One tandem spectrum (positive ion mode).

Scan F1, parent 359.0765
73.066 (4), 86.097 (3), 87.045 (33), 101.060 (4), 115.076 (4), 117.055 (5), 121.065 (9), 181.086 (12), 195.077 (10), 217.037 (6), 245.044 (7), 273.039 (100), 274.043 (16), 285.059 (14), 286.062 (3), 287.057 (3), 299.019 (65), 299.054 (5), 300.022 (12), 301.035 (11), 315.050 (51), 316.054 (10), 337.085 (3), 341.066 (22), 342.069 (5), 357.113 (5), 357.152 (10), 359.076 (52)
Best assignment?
Formula only (level 4): C18H14O8, [M+H]+. Elutes at 3.8 min.
Peaks: m/z 87.045 C4H7O2+ | m/z 121.065 C8H9O+ | m/z 245.044 C13H9O5+ | m/z 273.039 C14H9O6+ (C4H6O2 lost) | m/z 301.035 C15H9O7+ (C3H6O lost) | m/z 315.050 C16H11O7+ (C2H4O lost) | m/z 341.066 C18H13O7+ (H2O lost) | m/z 359.076 C18H15O8+ (precursor)

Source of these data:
Source: Fusarium fujikuroi
Instrument: Q Exactive
Study design: Fusarium fujikuroi was grown in high- or low-nitrogen ICI medium, with or without conditioned medium from Ralstonia solanacearum GMI1000 or its ralsolamycin-deficient ΔrmyA mutant. The study asks how the bacterial lipopeptide ralsolamycin changes fungal secondary metabolite production.
Treatment: conditioned medium of R. solanacearum ΔrmyA mutant (no ralsolamycin)
Material: culture extract
Medium: low-nitrogen ICI medium (6 mM NH4NO3)
Dataset: Fusarium
